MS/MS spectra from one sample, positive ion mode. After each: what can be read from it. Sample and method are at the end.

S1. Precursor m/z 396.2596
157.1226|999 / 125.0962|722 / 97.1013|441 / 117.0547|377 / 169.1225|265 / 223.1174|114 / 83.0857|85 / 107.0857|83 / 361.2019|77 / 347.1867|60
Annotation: C18H38NO8+; most likely C18H34O8 as [M+NH4]+. No structure assigned. Estimated probability 0.98. Eluted at 9.1 min.
Fragment ions: 223.1174 = C9H19O6+; 169.1225 = C10H17O2+; 157.1226 = C9H17O2+; 125.0962 = C8H13O+; 117.0547 = C5H9O3+; 107.0857 = C8H11+; 97.1013 = C7H13+; 83.0857 = C6H11+

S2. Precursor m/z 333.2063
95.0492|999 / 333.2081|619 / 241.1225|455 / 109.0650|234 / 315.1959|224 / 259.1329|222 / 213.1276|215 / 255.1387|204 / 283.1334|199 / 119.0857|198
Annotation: Composition C20H29O4+; not identified further. Estimated probability 1.00. Eluted at 9.2 min.
Fragment ions: 333.2081 = C20H29O4+ precursor; 315.1959 = C20H27O3+ (H2O lost); 259.1329 = C16H19O3+ (C4H10O lost); 255.1387 = C17H19O2+ (C3H10O2 lost); 213.1276 = C15H17O+; 119.0857 = C9H11+; 109.0650 = C7H9O+; 95.0492 = C6H7O+

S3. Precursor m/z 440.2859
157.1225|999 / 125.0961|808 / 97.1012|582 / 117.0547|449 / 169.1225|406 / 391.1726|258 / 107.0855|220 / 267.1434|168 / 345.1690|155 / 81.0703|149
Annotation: C20H42NO9+; most likely C20H38O9 as [M+NH4]+. No structure assigned. Estimated probability 0.95. Eluted at 9.1 min.
Fragment ions: 267.1434 = C11H23O7+; 169.1225 = C10H17O2+; 157.1225 = C9H17O2+; 125.0961 = C8H13O+; 117.0547 = C5H9O3+; 107.0855 = C8H11+; 97.1012 = C7H13+; 81.0703 = C6H9+

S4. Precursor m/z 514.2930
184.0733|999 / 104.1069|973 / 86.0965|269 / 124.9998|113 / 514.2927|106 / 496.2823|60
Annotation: [M+H]+ of LPC 18:5, C26H44NO7P (rule-based lipid annotation). Double-bond position and branching are not determined. Eluted at 9.2 min.
Fragment ions: 514.2927 = C26H45NO7P+ precursor; 496.2823 = C26H43NO6P+ (H2O lost); 184.0733 = C5H15NO4P+; 124.9998 = C2H6O4P+; 104.1069 = C5H14NO+; 86.0965 = C5H12N+

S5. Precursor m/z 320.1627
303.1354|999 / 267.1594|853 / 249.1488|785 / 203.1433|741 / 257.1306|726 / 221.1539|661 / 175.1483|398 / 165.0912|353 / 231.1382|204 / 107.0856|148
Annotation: Composition C15H27ClNO4+; not identified further. Estimated probability 0.99. Eluted at 9.1 min.
Fragment ions: 303.1354 = C15H24ClO4+ (NH3 lost); 257.1306 = C14H22ClO2+ (CH5NO2 lost); 221.1539 = C14H21O2+ (CH6ClNO2 lost); 203.1433 = C14H19O+; 175.1483 = C13H19+; 165.0912 = C10H13O2+; 107.0856 = C8H11+

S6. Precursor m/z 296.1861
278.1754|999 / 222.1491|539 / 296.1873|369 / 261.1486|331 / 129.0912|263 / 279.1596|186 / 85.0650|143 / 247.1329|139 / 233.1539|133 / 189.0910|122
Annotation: Composition C16H26NO4+; not identified further. Estimated probability 1.00. Eluted at 9.1 min.
Fragment ions: 296.1873 = C16H26NO4+ precursor; 279.1596 = C16H23O4+ (NH3 lost); 278.1754 = C16H24NO3+ (H2O lost); 261.1486 = C16H21O3+ (H2O + NH3 lost); 247.1329 = C15H19O3+ (CH7NO lost); 233.1539 = C15H21O2+ (CH5NO2 lost); 222.1491 = C13H20NO2+ (C3H6O2 lost); 129.0912 = C7H13O2+; 85.0650 = C5H9O+

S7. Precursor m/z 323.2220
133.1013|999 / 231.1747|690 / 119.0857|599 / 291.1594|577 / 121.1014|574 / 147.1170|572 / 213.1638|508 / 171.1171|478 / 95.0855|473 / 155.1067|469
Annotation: Composition C19H31O4+; not identified further. Estimated probability 0.99. Eluted at 9.1 min.
Fragment ions: 231.1747 = C16H23O+ (C3H8O3 lost); 213.1638 = C16H21+; 171.1171 = C13H15+; 155.1067 = C9H15O2+; 147.1170 = C11H15+; 133.1013 = C10H13+; 121.1014 = C9H13+; 119.0857 = C9H11+; 95.0855 = C7H11+

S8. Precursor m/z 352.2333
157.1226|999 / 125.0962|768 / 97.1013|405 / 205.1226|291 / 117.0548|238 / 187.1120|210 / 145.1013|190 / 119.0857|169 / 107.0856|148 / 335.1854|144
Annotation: C16H34NO7+; most likely C16H30O7 as [M+NH4]+. No structure assigned. Estimated probability 0.95. Eluted at 9.2 min.
Fragment ions: 205.1226 = C13H17O2+; 187.1120 = C13H15O+; 157.1226 = C9H17O2+; 145.1013 = C11H13+; 125.0962 = C8H13O+; 119.0857 = C9H11+; 117.0548 = C5H9O3+; 107.0856 = C8H11+; 97.1013 = C7H13+

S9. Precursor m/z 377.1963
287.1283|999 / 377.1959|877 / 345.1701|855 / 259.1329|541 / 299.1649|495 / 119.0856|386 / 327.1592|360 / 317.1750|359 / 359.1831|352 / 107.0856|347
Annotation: Composition C21H29O6+; not identified further. Estimated probability 1.00. Eluted at 9.1 min.
Fragment ions: 377.1959 = C21H29O6+ precursor; 345.1701 = C20H25O5+ (CH4O lost); 327.1592 = C20H23O4+ (CH6O2 lost); 317.1750 = C19H25O4+ (C2H4O2 lost); 299.1649 = C19H23O3+ (C2H6O3 lost); 287.1283 = C17H19O4+ (C4H10O2 lost); 259.1329 = C16H19O3+; 119.0856 = C9H11+; 107.0856 = C8H11+

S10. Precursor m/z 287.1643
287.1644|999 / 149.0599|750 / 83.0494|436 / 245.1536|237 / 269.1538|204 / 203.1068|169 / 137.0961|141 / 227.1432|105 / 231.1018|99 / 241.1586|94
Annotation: Composition C18H23O3+; not identified further. Estimated probability 1.00. Eluted at 9.1 min.
Fragment ions: 287.1644 = C18H23O3+ precursor; 269.1538 = C18H21O2+ (H2O lost); 245.1536 = C16H21O2+ (C2H2O lost); 241.1586 = C17H21O+ (CH2O2 lost); 231.1018 = C14H15O3+ (C4H8 lost); 227.1432 = C16H19O+ (C2H4O2 lost); 203.1068 = C13H15O2+ (C5H8O lost); 149.0599 = C9H9O2+; 137.0961 = C9H13O+; 83.0494 = C5H7O+

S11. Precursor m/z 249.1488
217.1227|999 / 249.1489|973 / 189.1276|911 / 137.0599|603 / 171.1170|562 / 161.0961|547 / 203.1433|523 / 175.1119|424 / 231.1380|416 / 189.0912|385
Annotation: Composition C15H21O3+; not identified further. Estimated probability 1.00. Possibly an in-source product of S5. Eluted at 9.1 min.
Fragment ions: 249.1489 = C15H21O3+ precursor; 231.1380 = C15H19O2+ (H2O lost); 217.1227 = C14H17O2+ (CH4O lost); 203.1433 = C14H19O+ (CH2O2 lost); 189.1276 = C13H17O+ (C2H4O2 lost); 189.0912 = C12H13O2+ (C3H8O lost); 175.1119 = C12H15O+ (C3H6O2 lost); 171.1170 = C13H15+ (C2H6O3 lost); 161.0961 = C11H13O+ (C4H8O2 lost); 137.0599 = C8H9O2+

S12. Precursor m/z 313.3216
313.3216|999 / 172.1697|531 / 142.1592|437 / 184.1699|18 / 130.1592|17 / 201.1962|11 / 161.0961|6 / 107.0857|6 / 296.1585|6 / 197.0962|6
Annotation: C19H41N2O+; most likely C19H40N2O as [M+H]+. No structure assigned. Likely class: Carboxylic acids and derivatives. Estimated probability 1.00. Eluted at 9.1 min.
Fragment ions: 313.3216 = C19H41N2O+ precursor; 172.1697 = C10H22NO+; 142.1592 = C9H20N+
Possible structures for C19H40N2O [M+H]+ (probability): CCCCCCCCNCCC(=O)NCCCCCCCC (in silico), p=0.10; other, p=0.90

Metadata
Source given for the study: Ocean Environmental Samples
Acquired on: Q Exactive
Method: Q Exactive
Title: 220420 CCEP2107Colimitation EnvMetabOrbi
